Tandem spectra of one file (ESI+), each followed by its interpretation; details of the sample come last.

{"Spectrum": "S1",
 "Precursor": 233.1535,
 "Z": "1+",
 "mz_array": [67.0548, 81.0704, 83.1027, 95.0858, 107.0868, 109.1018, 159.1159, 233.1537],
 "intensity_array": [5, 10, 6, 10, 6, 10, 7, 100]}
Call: The ion is C15H21O2+. tR 339 s.
Fragment ions: 233.1537 C15H21O2+ (precursor); 109.1018 C8H13+; 95.0858 C7H11+; 81.0704 C6H9+; 67.0548 C5H7+

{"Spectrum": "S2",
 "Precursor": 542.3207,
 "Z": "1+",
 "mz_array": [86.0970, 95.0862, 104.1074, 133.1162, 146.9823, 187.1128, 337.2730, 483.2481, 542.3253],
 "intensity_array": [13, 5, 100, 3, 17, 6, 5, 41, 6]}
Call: Likely formula C26H50NO7P ([M+Na]+, ion C26H50NNaO7P+). Class: Glycerophospholipids. tR 363 s.
Fragment ions: 542.3253 C26H50NNaO7P+ (precursor); 483.2481 C23H41NaO7P+; 337.2730 C19H38NaO3+; 187.1128 C13H15O+; 146.9823 C2H5NaO4P+; 104.1074 C5H14NO+; 95.0862 C7H11+; 86.0970 C5H12N+

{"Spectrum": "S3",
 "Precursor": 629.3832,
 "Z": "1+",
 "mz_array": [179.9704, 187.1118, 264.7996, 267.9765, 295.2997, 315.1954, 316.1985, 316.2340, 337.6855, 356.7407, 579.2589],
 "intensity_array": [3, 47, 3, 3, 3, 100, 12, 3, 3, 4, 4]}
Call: The ion is C40H53O6+. tR 364 s.
Fragment ions: 315.1954 C20H27O3+; 187.1118 C13H15O+

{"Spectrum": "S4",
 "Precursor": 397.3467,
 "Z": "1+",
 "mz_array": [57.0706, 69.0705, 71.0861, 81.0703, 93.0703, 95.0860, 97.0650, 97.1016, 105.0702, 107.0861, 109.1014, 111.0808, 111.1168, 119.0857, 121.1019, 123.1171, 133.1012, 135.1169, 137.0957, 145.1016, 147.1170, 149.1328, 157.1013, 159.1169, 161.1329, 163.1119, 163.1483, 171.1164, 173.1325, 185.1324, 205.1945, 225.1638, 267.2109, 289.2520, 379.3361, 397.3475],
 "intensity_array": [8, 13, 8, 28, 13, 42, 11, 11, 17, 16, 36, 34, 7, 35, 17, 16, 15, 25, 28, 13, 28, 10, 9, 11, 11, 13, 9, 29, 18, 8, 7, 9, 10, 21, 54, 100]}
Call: The ion is C28H45O+. Class: Steroids and steroid derivatives. tR 442 s.
Fragment ions: 397.3475 C28H45O+ (precursor); 379.3361 C28H43+; 267.2109 C20H27+; 225.1638 C17H21+; 185.1324 C14H17+; 173.1325 C13H17+; 171.1164 C13H15+; 163.1483 C12H19+; 163.1119 C11H15O+; 161.1329 C12H17+; 159.1169 C12H15+; 157.1013 C12H13+; 149.1328 C11H17+; 147.1170 C11H15+; 145.1016 C11H13+; 137.0957 C9H13O+; 135.1169 C10H15+; 133.1012 C10H13+; 123.1171 C9H15+; 121.1019 C9H13+; 119.0857 C9H11+; 111.1168 C8H15+; 111.0808 C7H11O+; 109.1014 C8H13+; 107.0861 C8H11+; 105.0702 C8H9+; 97.1016 C7H13+; 97.0650 C6H9O+; 95.0860 C7H11+; 93.0703 C7H9+; 81.0703 C6H9+; 71.0861 C5H11+; 69.0705 C5H9+; 57.0706 C4H9+

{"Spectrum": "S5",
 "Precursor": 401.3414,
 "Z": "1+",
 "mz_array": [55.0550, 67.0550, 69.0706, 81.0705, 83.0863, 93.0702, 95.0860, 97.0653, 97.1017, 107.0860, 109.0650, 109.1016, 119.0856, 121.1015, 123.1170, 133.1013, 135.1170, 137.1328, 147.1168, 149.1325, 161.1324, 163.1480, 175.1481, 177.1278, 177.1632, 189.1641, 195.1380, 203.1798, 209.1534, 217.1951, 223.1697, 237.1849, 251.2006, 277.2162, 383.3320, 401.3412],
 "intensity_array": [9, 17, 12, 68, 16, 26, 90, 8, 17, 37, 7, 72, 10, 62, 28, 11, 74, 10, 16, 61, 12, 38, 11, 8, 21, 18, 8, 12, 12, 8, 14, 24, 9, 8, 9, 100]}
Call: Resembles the [M+H-H2O]+ spectrum of Lithocholic acid (CC(CCC(=O)O)C1CCC2C3CCC4CC(O)CCC4(C)C3CCC12C, m/z 359.2945); the precursor differs by +C3H6. 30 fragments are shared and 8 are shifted. Ion formula C27H45O2+. tR 469 s.
Fragment ions: 401.3412 C27H45O2+ (precursor); 383.3320 C27H43O+; 277.2162 C18H29O2+; 251.2006 C16H27O2+; 237.1849 C15H25O2+; 223.1697 C14H23O2+; 217.1951 C16H25+; 209.1534 C13H21O2+; 203.1798 C15H23+; 195.1380 C12H19O2+; 189.1641 C14H21+; 177.1632 C13H21+; 177.1278 C12H17O+; 175.1481 C13H19+; 163.1480 C12H19+; 161.1324 C12H17+; 149.1325 C11H17+; 147.1168 C11H15+; 137.1328 C10H17+; 135.1170 C10H15+; 133.1013 C10H13+; 123.1170 C9H15+; 121.1015 C9H13+; 119.0856 C9H11+; 109.1016 C8H13+; 107.0860 C8H11+; 97.1017 C7H13+; 95.0860 C7H11+; 93.0702 C7H9+; 83.0863 C6H11+; 81.0705 C6H9+; 69.0706 C5H9+; 67.0550 C5H7+

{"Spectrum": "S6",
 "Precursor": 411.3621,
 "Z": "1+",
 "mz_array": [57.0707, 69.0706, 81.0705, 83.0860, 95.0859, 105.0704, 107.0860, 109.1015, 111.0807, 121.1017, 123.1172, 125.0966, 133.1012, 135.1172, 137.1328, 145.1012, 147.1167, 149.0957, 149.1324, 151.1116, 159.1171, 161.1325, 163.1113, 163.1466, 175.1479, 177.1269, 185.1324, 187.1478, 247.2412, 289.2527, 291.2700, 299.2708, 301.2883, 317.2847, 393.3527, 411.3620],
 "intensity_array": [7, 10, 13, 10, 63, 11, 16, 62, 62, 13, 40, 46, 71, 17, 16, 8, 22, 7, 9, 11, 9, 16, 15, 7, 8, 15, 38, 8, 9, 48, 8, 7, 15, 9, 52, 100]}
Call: The ion is C29H47O+. tR 537 s.
Fragment ions: 411.3620 C29H47O+ (precursor); 393.3527 C29H45+; 317.2847 C22H37O+; 289.2527 C20H33O+; 187.1478 C14H19+; 185.1324 C14H17+; 177.1269 C12H17O+; 175.1479 C13H19+; 163.1113 C11H15O+; 161.1325 C12H17+; 159.1171 C12H15+; 151.1116 C10H15O+; 149.1324 C11H17+; 149.0957 C10H13O+; 147.1167 C11H15+; 145.1012 C11H13+; 137.1328 C10H17+; 135.1172 C10H15+; 133.1012 C10H13+; 125.0966 C8H13O+; 123.1172 C9H15+; 121.1017 C9H13+; 111.0807 C7H11O+; 109.1015 C8H13+; 107.0860 C8H11+; 105.0704 C8H9+; 95.0859 C7H11+; 83.0860 C6H11+; 81.0705 C6H9+; 69.0706 C5H9+; 57.0707 C4H9+

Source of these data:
Source: Rattus norvegicus
Acquired on: Q Exactive
Preparation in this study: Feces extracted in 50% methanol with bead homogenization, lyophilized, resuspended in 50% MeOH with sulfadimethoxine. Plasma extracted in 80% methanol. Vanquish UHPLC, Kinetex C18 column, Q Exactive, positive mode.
Material: feces
Time: time point 2
Method: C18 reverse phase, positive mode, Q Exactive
Treatment: control diet
Strain: Sprague Dawley
Latitude and longitude as deposited: 42.06 N, 87.67 W
Extract: methanol-water methanol-water (1:1)
Dataset: ONR Primary - Stool and Plasma
Tags: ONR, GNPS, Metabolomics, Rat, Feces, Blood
